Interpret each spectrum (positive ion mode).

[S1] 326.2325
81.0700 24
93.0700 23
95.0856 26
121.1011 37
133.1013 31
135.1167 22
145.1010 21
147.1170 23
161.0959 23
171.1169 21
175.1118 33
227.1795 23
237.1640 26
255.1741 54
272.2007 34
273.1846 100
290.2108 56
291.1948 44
The ion is C18H32NO4+. Confidence 0.99. Retention 9.4 min.
Peaks: 81.0700 C6H9+; 93.0700 C7H9+; 95.0856 C7H11+; 121.1011 C9H13+; 133.1013 C10H13+; 135.1167 C10H15+; 145.1010 C11H13+; 147.1170 C11H15+; 161.0959 C11H13O+; 171.1169 C13H15+; 175.1118 C12H15O+; 227.1795 C17H23+; 237.1640 C18H21+; 255.1741 C18H23O+; 272.2007 C18H26NO+; 273.1846 C18H25O2+; 290.2108 C18H28NO2+; 291.1948 C18H27O3+

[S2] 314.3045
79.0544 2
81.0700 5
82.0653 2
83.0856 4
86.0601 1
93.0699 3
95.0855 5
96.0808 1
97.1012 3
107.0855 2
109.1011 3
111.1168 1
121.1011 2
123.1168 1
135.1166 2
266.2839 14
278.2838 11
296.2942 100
C19H40NO2+; most likely C19H39NO2 as [M+H]+. No structure assigned. Confidence 0.97. Retention 9.4 min.
Peaks: 81.0700 C6H9+; 95.0855 C7H11+; 266.2839 C18H36N+; 278.2838 C19H36N+; 296.2942 C19H38NO+

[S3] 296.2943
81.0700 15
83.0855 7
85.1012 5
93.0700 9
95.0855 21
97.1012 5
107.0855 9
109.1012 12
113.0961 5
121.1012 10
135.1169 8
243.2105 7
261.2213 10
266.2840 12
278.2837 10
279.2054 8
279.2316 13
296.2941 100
The ion is C19H38NO+. Confidence 0.98. Co-elutes with S2, which gives this ion as a fragment: possibly formed in the source. Retention 9.5 min.
Peaks: 81.0700 C6H9+; 83.0855 C6H11+; 85.1012 C6H13+; 93.0700 C7H9+; 95.0855 C7H11+; 97.1012 C7H13+; 107.0855 C8H11+; 109.1012 C8H13+; 113.0961 C7H13O+; 121.1012 C9H13+; 135.1169 C10H15+; 266.2840 C18H36N+; 278.2837 C19H36N+; 296.2941 C19H38NO+ (precursor)

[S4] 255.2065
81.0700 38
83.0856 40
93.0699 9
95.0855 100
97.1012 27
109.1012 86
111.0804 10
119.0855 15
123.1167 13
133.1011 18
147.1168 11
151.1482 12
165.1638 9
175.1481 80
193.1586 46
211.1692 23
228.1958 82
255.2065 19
The ion is C14H27N2O2+. Confidence 0.95. Retention 9.5 min.
Peaks: 81.0700 C6H9+; 83.0856 C6H11+; 93.0699 C7H9+; 95.0855 C7H11+; 97.1012 C7H13+; 109.1012 C8H13+; 111.0804 C7H11O+; 119.0855 C9H11+; 123.1167 C9H15+; 133.1011 C10H13+; 147.1168 C11H15+; 151.1482 C11H19+; 165.1638 C12H21+; 175.1481 C13H19+; 193.1586 C13H21O+; 211.1692 C13H23O2+; 228.1958 C13H26NO2+; 255.2065 C14H27N2O2+ (precursor)

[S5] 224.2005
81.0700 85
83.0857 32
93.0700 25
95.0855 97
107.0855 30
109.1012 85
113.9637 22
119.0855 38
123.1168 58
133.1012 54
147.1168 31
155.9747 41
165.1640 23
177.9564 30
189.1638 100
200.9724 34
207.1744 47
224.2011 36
The ion is C14H26NO+. Confidence 0.98. Retention 9.5 min.
Peaks: 81.0700 C6H9+; 83.0857 C6H11+; 93.0700 C7H9+; 95.0855 C7H11+; 107.0855 C8H11+; 109.1012 C8H13+; 119.0855 C9H11+; 123.1168 C9H15+; 147.1168 C11H15+; 165.1640 C12H21+; 189.1638 C14H21+; 207.1744 C14H23O+; 224.2011 C14H26NO+ (precursor)

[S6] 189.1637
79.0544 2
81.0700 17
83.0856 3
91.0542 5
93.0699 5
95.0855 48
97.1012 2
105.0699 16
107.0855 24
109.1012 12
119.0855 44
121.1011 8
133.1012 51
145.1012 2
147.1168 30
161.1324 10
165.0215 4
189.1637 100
The ion is C14H21+. Confidence 1.00. Retention 9.5 min.
Peaks: 79.0544 C6H7+; 81.0700 C6H9+; 83.0856 C6H11+; 91.0542 C7H7+; 93.0699 C7H9+; 95.0855 C7H11+; 97.1012 C7H13+; 105.0699 C8H9+; 107.0855 C8H11+; 109.1012 C8H13+; 119.0855 C9H11+; 121.1011 C9H13+; 133.1012 C10H13+; 147.1168 C11H15+; 161.1324 C12H17+; 189.1637 C14H21+ (precursor)

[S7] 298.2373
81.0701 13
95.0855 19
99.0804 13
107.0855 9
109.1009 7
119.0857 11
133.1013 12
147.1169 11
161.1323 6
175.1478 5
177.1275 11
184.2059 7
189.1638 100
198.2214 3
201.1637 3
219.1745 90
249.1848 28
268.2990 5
C17H32NO3+; most likely C17H28O3 as [M+NH4]+. No structure assigned. Confidence 0.96. Retention 9.5 min.
Peaks: 81.0701 C6H9+; 95.0855 C7H11+; 99.0804 C6H11O+; 107.0855 C8H11+; 109.1009 C8H13+; 119.0857 C9H11+; 133.1013 C10H13+; 147.1169 C11H15+; 161.1323 C12H17+; 184.2059 C12H26N+; 189.1638 C14H21+; 219.1745 C15H23O+; 249.1848 C16H25O2+

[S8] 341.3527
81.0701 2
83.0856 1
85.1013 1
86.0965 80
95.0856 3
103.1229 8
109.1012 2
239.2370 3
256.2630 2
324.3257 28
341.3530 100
C21H45N2O+; most likely C21H44N2O as [M+H]+. No structure assigned. Likely class: Fatty Acyls. Confidence 0.99. Retention 9.6 min.
Peaks: 86.0965 C5H12N+; 103.1229 C5H15N2+; 324.3257 C21H42NO+; 341.3530 C21H45N2O+ (precursor)
Chance of each structure for C21H44N2O [M+H]+: N-(5-aminopentyl)hexadecanamide, CCCCCCCCCCCCCCCC(=O)NCCCCCN (in silico), p=0.11; something else, p=0.89

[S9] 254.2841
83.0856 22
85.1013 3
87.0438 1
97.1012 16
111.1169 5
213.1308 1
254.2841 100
The ion is C17H36N+. Confidence 1.00. Retention 9.6 min.
Peaks: 83.0856 C6H11+; 85.1013 C6H13+; 97.1012 C7H13+; 111.1169 C8H15+; 254.2841 C17H36N+ (precursor)

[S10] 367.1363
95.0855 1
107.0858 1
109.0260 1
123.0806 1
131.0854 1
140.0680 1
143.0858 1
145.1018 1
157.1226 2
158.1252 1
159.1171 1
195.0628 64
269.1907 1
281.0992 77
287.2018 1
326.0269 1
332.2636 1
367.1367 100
The ion is C16H24NaO8+. Confidence 0.97. Retention 9.6 min.
Peaks: 195.0628 C8H12NaO4+; 281.0992 C12H18NaO6+; 367.1367 C16H24NaO8+ (precursor)

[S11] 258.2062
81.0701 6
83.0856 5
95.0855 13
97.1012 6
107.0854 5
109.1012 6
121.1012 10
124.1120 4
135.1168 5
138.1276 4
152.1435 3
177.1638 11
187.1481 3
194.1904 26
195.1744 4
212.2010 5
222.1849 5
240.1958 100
C14H28NO3+; most likely C14H27NO3 as [M+H]+. No structure assigned. Confidence 1.00. Retention 9.6 min.
Peaks: 81.0701 C6H9+; 83.0856 C6H11+; 95.0855 C7H11+; 97.1012 C7H13+; 107.0854 C8H11+; 109.1012 C8H13+; 121.1012 C9H13+; 135.1168 C10H15+; 138.1276 C9H16N+; 177.1638 C13H21+; 194.1904 C13H24N+; 195.1744 C13H23O+; 212.2010 C13H26NO+; 222.1849 C14H24NO+; 240.1958 C14H26NO2+
Chance of each structure for C14H27NO3 [M+H]+: 14-amino-14-oxotetradecanoic acid, NC(=O)CCCCCCCCCCCCC(=O)O (in silico), p=0.12; 14-amino-7-oxotetradecanoic acid, NCCCCCCCC(=O)CCCCCC(=O)O, p=0.06; something else, p=0.82

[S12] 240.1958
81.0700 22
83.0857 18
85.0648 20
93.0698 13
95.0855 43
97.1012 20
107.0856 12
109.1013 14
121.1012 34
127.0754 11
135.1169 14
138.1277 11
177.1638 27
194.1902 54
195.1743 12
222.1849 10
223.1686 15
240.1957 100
The ion is C14H26NO2+. Confidence 1.00. Co-elutes with S11, which gives this ion as a fragment: possibly formed in the source. Retention 9.6 min.
Peaks: 81.0700 C6H9+; 83.0857 C6H11+; 85.0648 C5H9O+; 93.0698 C7H9+; 95.0855 C7H11+; 97.1012 C7H13+; 107.0856 C8H11+; 109.1013 C8H13+; 121.1012 C9H13+; 127.0754 C7H11O2+; 135.1169 C10H15+; 138.1277 C9H16N+; 177.1638 C13H21+; 194.1902 C13H24N+; 195.1743 C13H23O+; 222.1849 C14H24NO+; 223.1686 C14H23O2+; 240.1957 C14H26NO2+ (precursor)

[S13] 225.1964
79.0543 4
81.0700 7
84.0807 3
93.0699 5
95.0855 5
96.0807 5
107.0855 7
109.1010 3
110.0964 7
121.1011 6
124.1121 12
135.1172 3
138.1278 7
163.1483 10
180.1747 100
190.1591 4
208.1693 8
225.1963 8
C13H25N2O+; most likely C13H24N2O as [M+H]+. No structure assigned. Confidence 0.73. Retention 9.7 min.
Peaks: 81.0700 C6H9+; 93.0699 C7H9+; 95.0855 C7H11+; 96.0807 C6H10N+; 107.0855 C8H11+; 110.0964 C7H12N+; 121.1011 C9H13+; 124.1121 C8H14N+; 138.1278 C9H16N+; 163.1483 C12H19+; 180.1747 C12H22N+; 190.1591 C13H20N+; 208.1693 C13H22NO+; 225.1963 C13H25N2O+ (precursor)

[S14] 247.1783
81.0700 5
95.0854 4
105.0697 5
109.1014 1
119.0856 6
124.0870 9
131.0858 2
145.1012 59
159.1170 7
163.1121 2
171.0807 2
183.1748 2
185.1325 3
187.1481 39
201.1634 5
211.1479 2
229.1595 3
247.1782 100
The ion is C13H24N2NaO+. This ion alone may not settle the call. Confidence 0.97. Retention 9.7 min.
Peaks: 81.0700 C6H9+; 95.0854 C7H11+; 105.0697 C8H9+; 119.0856 C9H11+; 145.1012 C11H13+; 159.1170 C12H15+; 247.1782 C13H24N2NaO+ (precursor)

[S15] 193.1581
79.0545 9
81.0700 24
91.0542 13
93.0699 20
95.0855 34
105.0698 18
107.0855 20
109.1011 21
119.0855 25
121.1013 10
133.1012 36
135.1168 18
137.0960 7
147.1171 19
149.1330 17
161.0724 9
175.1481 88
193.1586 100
The ion is C13H21O+. May be an in-source fragment. Confidence 1.00. Retention 9.7 min.
Peaks: 79.0545 C6H7+; 81.0700 C6H9+; 91.0542 C7H7+; 93.0699 C7H9+; 95.0855 C7H11+; 105.0698 C8H9+; 107.0855 C8H11+; 109.1011 C8H13+; 119.0855 C9H11+; 121.1013 C9H13+; 133.1012 C10H13+; 135.1168 C10H15+; 137.0960 C9H13O+; 147.1171 C11H15+; 149.1330 C11H17+; 175.1481 C13H19+; 193.1586 C13H21O+ (precursor)

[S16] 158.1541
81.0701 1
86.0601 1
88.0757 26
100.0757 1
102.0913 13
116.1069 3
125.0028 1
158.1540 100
C9H20NO+; most likely C9H19NO as [M+H]+. No structure assigned. Confidence 1.00. Retention 9.8 min.
Peaks: 88.0757 C4H10NO+; 100.0757 C5H10NO+; 102.0913 C5H12NO+; 116.1069 C6H14NO+; 158.1540 C9H20NO+ (precursor)
Chance of each structure for C9H19NO [M+H]+: Nonanamide, CCCCCCCCC(N)=O, p=0.30; something else, p=0.70

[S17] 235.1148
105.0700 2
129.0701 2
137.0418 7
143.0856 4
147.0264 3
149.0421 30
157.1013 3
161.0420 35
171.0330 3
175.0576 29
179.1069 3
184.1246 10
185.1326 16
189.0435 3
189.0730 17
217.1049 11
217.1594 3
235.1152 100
The ion is C14H19OS+. Confidence 0.99. Retention 9.9 min.
Peaks: 105.0700 C8H9+; 129.0701 C10H9+; 137.0418 C8H9S+; 143.0856 C11H11+; 147.0264 C9H7S+; 149.0421 C9H9S+; 157.1013 C12H13+; 161.0420 C10H9S+; 175.0576 C11H11S+; 184.1246 C14H16+•; 185.1326 C14H17+; 189.0730 C12H13S+; 217.1049 C14H17S+; 235.1152 C14H19OS+ (precursor)

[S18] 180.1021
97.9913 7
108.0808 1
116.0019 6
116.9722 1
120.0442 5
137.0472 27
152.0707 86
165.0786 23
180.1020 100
C10H14NO2+; most likely C10H13NO2 as [M+H]+. No structure assigned. Confidence 0.99. Retention 9.9 min.
Peaks: 120.0442 C7H6NO+; 137.0472 C7H7NO2+•; 152.0707 C8H10NO2+; 165.0786 C9H11NO2+•; 180.1020 C10H14NO2+ (precursor)
Chance of each structure for C10H13NO2 [M+H]+: ethyl 4-(methylamino)benzoate, CCOC(=O)c1ccc(NC)cc1, p=0.46; something else, p=0.54

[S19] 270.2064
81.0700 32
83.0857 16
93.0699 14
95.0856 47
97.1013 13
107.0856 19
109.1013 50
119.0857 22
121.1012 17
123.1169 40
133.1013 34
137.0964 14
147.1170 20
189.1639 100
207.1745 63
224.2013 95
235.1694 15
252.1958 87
The ion is C15H28NO3+. Confidence 1.00. Retention 9.9 min.
Peaks: 81.0700 C6H9+; 83.0857 C6H11+; 93.0699 C7H9+; 95.0856 C7H11+; 97.1013 C7H13+; 107.0856 C8H11+; 109.1013 C8H13+; 119.0857 C9H11+; 121.1012 C9H13+; 123.1169 C9H15+; 133.1013 C10H13+; 137.0964 C9H13O+; 147.1170 C11H15+; 189.1639 C14H21+; 207.1745 C14H23O+; 224.2013 C14H26NO+; 235.1694 C15H23O2+; 252.1958 C15H26NO2+

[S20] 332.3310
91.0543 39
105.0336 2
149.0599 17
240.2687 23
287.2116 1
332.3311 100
The ion is C23H42N+. Likely class: Benzene and substituted derivatives. Confidence 1.00. Retention 10.0 min.
Peaks: 91.0543 C7H7+; 240.2687 C16H34N+; 332.3311 C23H42N+ (precursor)

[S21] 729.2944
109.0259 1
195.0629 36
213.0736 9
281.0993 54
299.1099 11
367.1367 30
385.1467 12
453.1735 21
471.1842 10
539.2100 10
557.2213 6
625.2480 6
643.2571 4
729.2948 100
C32H50NaO17+; most likely C32H50O17 as [M+Na]+. No structure assigned. Likely class: Carboxylic acids and derivatives. Confidence 1.00. Retention 10.0 min.
Peaks: 195.0629 C8H12NaO4+; 213.0736 C8H14NaO5+; 281.0993 C12H18NaO6+; 299.1099 C12H20NaO7+; 385.1467 C16H26NaO9+; 729.2948 C32H50NaO17+ (precursor)
Chance of each structure for C32H50O17 [M+Na]+: CC(O)CC(=O)OC(C)CC(=O)OC(C)CC(=O)OC(C)CC(=O)OC(C)CC(=O)OC(C)CC(=O)OC(C)CC(=O)OC(C)CC(=O)O (in silico), p=0.23; something else, p=0.77

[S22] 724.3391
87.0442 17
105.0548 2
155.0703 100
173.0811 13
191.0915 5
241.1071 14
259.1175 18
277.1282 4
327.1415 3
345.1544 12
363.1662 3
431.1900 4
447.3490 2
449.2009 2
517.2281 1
C32H54NO17+; most likely C32H50O17 as [M+NH4]+. No structure assigned. Likely class: Carboxylic acids and derivatives. Confidence 1.00. Retention 10.0 min.
Peaks: 87.0442 C4H7O2+; 155.0703 C8H11O3+; 173.0811 C8H13O4+; 191.0915 C8H15O5+; 241.1071 C12H17O5+; 259.1175 C12H19O6+; 277.1282 C12H21O7+; 345.1544 C16H25O8+
Chance of each structure for C32H50O17 [M+NH4]+: CC(O)CC(=O)OC(C)CC(=O)OC(C)CC(=O)OC(C)CC(=O)OC(C)CC(=O)OC(C)CC(=O)OC(C)CC(=O)OC(C)CC(=O)O (in silico), p=0.24; something else, p=0.76

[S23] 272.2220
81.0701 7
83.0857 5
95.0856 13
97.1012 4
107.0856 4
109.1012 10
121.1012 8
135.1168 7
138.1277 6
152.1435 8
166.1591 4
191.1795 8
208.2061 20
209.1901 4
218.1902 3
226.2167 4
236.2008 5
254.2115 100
C15H30NO3+; most likely C15H29NO3 as [M+H]+. No structure assigned. Confidence 0.98. Retention 10.1 min.
Peaks: 81.0701 C6H9+; 83.0857 C6H11+; 95.0856 C7H11+; 97.1012 C7H13+; 109.1012 C8H13+; 121.1012 C9H13+; 135.1168 C10H15+; 138.1277 C9H16N+; 152.1435 C10H18N+; 191.1795 C14H23+; 208.2061 C14H26N+; 209.1901 C14H25O+; 226.2167 C14H28NO+; 236.2008 C15H26NO+; 254.2115 C15H28NO2+
Chance of each structure for C15H29NO3 [M+H]+: 15-amino-15-oxopentadecanoic acid, NC(=O)CCCCCCCCCCCCCC(=O)O (in silico), p=0.16; something else, p=0.84

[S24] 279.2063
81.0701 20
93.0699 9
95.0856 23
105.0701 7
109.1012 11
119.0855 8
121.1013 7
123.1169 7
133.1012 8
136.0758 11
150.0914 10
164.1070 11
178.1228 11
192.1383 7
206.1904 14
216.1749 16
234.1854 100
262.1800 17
Ion formula probably C16H27N2O2+. Confidence 0.84. Retention 10.1 min.
Peaks: 81.0701 C6H9+; 93.0699 C7H9+; 95.0856 C7H11+; 105.0701 C8H9+; 109.1012 C8H13+; 119.0855 C9H11+; 121.1013 C9H13+; 123.1169 C9H15+; 133.1012 C10H13+; 136.0758 C8H10NO+; 150.0914 C9H12NO+; 164.1070 C10H14NO+; 178.1228 C11H16NO+; 192.1383 C12H18NO+; 206.1904 C14H24N+; 216.1749 C15H22N+; 234.1854 C15H24NO+; 262.1800 C16H24NO2+

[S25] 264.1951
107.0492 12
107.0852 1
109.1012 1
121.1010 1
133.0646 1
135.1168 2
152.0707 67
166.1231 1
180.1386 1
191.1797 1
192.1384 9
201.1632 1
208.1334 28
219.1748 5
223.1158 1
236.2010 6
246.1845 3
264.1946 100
The ion is C16H26NO2+. Confidence 0.99. Retention 10.1 min.
Peaks: 107.0492 C7H7O+; 152.0707 C8H10NO2+; 192.1384 C12H18NO+; 208.1334 C12H18NO2+; 219.1748 C15H23O+; 236.2010 C15H26NO+; 246.1845 C16H24NO+; 264.1946 C16H26NO2+ (precursor)

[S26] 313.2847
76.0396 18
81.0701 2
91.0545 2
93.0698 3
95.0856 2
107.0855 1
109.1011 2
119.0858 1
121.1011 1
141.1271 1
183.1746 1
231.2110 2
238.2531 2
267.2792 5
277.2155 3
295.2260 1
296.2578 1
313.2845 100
C18H37N2O2+; most likely C18H36N2O2 as [M+H]+. No structure assigned. Confidence 0.97. Retention 10.2 min.
Peaks: 76.0396 C2H6NO2+; 81.0701 C6H9+; 91.0545 C7H7+; 93.0698 C7H9+; 95.0856 C7H11+; 107.0855 C8H11+; 109.1011 C8H13+; 119.0858 C9H11+; 121.1011 C9H13+; 141.1271 C9H17O+; 183.1746 C12H23O+; 231.2110 C17H27+; 238.2531 C16H32N+; 267.2792 C17H35N2+; 296.2578 C18H34NO2+; 313.2845 C18H37N2O2+ (precursor)

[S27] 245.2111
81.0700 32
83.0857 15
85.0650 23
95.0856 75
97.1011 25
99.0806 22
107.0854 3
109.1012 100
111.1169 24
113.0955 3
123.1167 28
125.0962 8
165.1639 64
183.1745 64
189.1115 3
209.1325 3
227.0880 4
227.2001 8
C14H29O3+; most likely C14H28O3 as [M+H]+. No structure assigned. Confidence 0.87. Retention 10.2 min.
Peaks: 81.0700 C6H9+; 83.0857 C6H11+; 85.0650 C5H9O+; 95.0856 C7H11+; 97.1011 C7H13+; 99.0806 C6H11O+; 109.1012 C8H13+; 111.1169 C8H15+; 123.1167 C9H15+; 125.0962 C8H13O+; 165.1639 C12H21+; 183.1745 C12H23O+; 227.2001 C14H27O2+

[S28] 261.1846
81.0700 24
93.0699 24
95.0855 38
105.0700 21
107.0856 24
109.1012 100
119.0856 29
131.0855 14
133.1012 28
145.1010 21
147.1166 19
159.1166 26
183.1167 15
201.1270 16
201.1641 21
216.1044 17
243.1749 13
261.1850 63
The ion is C17H25O2+. Confidence 1.00. Retention 10.2 min.
Peaks: 81.0700 C6H9+; 93.0699 C7H9+; 95.0855 C7H11+; 105.0700 C8H9+; 107.0856 C8H11+; 109.1012 C8H13+; 119.0856 C9H11+; 131.0855 C10H11+; 133.1012 C10H13+; 145.1010 C11H13+; 147.1166 C11H15+; 159.1166 C12H15+; 183.1167 C14H15+; 201.1270 C14H17O+; 201.1641 C15H21+; 243.1749 C17H23O+; 261.1850 C17H25O2+ (precursor)

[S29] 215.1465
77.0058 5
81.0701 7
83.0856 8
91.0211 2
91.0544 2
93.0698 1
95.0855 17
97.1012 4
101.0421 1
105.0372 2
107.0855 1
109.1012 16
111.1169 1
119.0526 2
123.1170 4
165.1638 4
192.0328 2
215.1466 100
C12H23OS+; most likely C12H22OS as [M+H]+. No structure assigned. Confidence 0.92. Retention 10.2 min.
Peaks: 77.0058 C2H5OS+; 81.0701 C6H9+; 83.0856 C6H11+; 91.0211 C3H7OS+; 91.0544 C7H7+; 93.0698 C7H9+; 95.0855 C7H11+; 97.1012 C7H13+; 101.0421 C5H9S+; 105.0372 C4H9OS+; 107.0855 C8H11+; 109.1012 C8H13+; 111.1169 C8H15+; 119.0526 C5H11OS+; 123.1170 C9H15+; 165.1638 C12H21+; 215.1466 C12H23OS+ (precursor)
